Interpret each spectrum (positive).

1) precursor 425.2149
121.0624 = 14
123.0420 = 51
137.0590 = 19
163.0727 = 12 C8H12NaO2+
177.0894 = 29
179.0690 = 37
179.1050 = 10 C9H16NaO2+
181.0845 = 31
193.0833 = 30
195.1010 = 42
197.0784 = 15
209.0792 = 19
221.1141 = 16 C11H18NaO3+
223.0940 = 24 C10H16NaO4+
235.1315 = 22
237.1114 = 100
238.1139 = 14
239.0888 = 14 C10H16NaO5+
253.1040 = 13 C11H18NaO5+
253.1412 = 14
267.1200 = 11
295.1501 = 34
307.1519 = 12 C15H24NaO5+
351.1750 = 17
365.1905 = 13
423.2050 = 17
423.2352 = 19
425.2124 = 15
-> C20H34NaO8+; most likely C20H34O8 as [M+Na]+. No structure assigned. Estimated probability 0.91. tR 9.7 min.

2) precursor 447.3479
71.0872 = 5
85.1017 = 13 C6H13+
149.0241 = 100 C8H5O3+
150.0265 = 17
208.0619 = 5
211.0589 = 5
395.1934 = 5
-> C28H47O4+; most likely C28H46O4 as [M+H]+. No structure assigned. Class: Steroids and steroid derivatives. Estimated probability 0.95. tR 3.8 min.

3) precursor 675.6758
95.0878 = 4
97.1026 = 4 C7H13+
109.1035 = 4
111.1163 = 4 C8H15+
114.0934 = 3
121.1026 = 4 C9H13+
128.1095 = 4
135.1185 = 6 C10H15+
142.1240 = 3
149.1337 = 5 C11H17+
156.1385 = 3
163.1498 = 6 C12H19+
170.1544 = 4
184.1707 = 3
209.0796 = 3
240.2310 = 3
303.3054 = 12 C22H39+
304.3101 = 4
321.3149 = 26 C22H41O+
322.3190 = 7
338.3424 = 100 C22H44NO+
339.3462 = 20
-> Ion formula C44H87N2O2+; adduct and structure open. Estimated probability 1.00. tR 8.9 min.

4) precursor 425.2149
121.0626 = 13
123.0424 = 51
137.0573 = 19
151.0737 = 12 C7H12NaO2+
163.0749 = 11
177.0902 = 15
179.0699 = 44
179.1052 = 16 C9H16NaO2+
181.0839 = 28
183.0639 = 11 C7H12NaO4+
193.0855 = 17
195.0994 = 40
197.0801 = 12
209.0784 = 14
221.1157 = 15 C11H18NaO3+
223.0964 = 17
235.0939 = 14 C11H16NaO4+
235.1300 = 23
237.1107 = 100
238.1137 = 17
251.1266 = 22
255.1217 = 17
293.1369 = 15
295.1526 = 40
307.1512 = 10 C15H24NaO5+
351.1799 = 12
423.2339 = 19
425.2156 = 18 precursor
-> C20H34NaO8+; most likely C20H34O8 as [M+Na]+. No structure assigned. Estimated probability 0.91. tR 10.3 min.

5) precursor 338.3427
69.0716 = 40
81.0710 = 28 C6H9+
83.0870 = 88 C6H11+
86.0619 = 31
93.0712 = 40 C7H9+
95.0865 = 73 C7H11+
97.0660 = 52 C6H9O+
97.1024 = 100 C7H13+
100.0768 = 59 C5H10NO+
107.0872 = 63 C8H11+
109.1016 = 35 C8H13+
111.0814 = 53 C7H11O+
111.1182 = 40 C8H15+
114.0923 = 67 C6H12NO+
121.1019 = 79 C9H13+
125.0968 = 31 C8H13O+
128.1083 = 35 C7H14NO+
135.1175 = 97 C10H15+
139.1125 = 40 C9H15O+
142.1243 = 34 C8H16NO+
149.1339 = 82 C11H17+
153.1288 = 28 C10H17O+
163.1492 = 39 C12H19+
177.1643 = 26 C13H21+
296.3327 = 28 C20H42N+ (C2H2O lost)
303.3044 = 53 C22H39+ (H2O + NH3 lost)
321.3173 = 39 C22H41O+ (NH3 lost)
338.3438 = 74 precursor
-> Ion formula C22H44NO+; adduct and structure open. Estimated probability 1.00. tR 8.8 min.

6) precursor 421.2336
120.9648 = 3
123.0429 = 3
141.0936 = 3
146.9833 = 72 C2H5NaO4P+
193.0813 = 3
203.0453 = 16 C6H13NaO4P+
221.0558 = 38 C6H15NaO5P+
222.0566 = 3
237.1145 = 5
241.1773 = 3 C12H26NaO3+
321.1443 = 72 C12H27NaO6P+
322.1471 = 16
363.2082 = 3
401.2621 = 4
421.2324 = 100 precursor
-> C18H39NaO7P+; most likely C18H39O7P as [M+Na]+. No structure assigned. Class: Organic phosphoric acids and derivatives. Estimated probability 0.99. tR 6.4 min.
Possible structures for C18H39O7P [M+Na]+ (probability): Tri(butoxyethyl)phosphate, CCCCOCCOP(=O)(OCCOCCCC)OCCOCCCC, p=17%; something else, p=83%

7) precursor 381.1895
121.0646 = 30
123.0415 = 65
137.0590 = 13
177.0897 = 14
179.0692 = 33
179.1066 = 16 C11H15O2+
181.0855 = 20
183.0629 = 13 C7H12NaO4+
191.0695 = 16
193.0838 = 37
195.1000 = 65
197.0800 = 29
209.0802 = 100
223.0937 = 26 C10H16NaO4+
235.1268 = 19
237.1108 = 65
251.0912 = 16 C11H16NaO5+
251.1234 = 17
265.1045 = 17 C12H18NaO5+
267.1212 = 22
295.1490 = 16
309.1322 = 12
321.1385 = 15
323.1443 = 29
325.1633 = 15
379.1732 = 28
379.2086 = 33
381.1880 = 59 precursor
-> C18H30NaO7+; most likely C18H30O7 as [M+Na]+. No structure assigned. Estimated probability 0.92. tR 10.1 min.

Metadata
Mass spectrometer: maXis
Study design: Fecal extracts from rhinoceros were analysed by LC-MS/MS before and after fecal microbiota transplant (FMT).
Method: maXis C18 UHPLC positive
Run type: blank
Dataset: SD Zoo - Rhino FMT - Maxis
Accession: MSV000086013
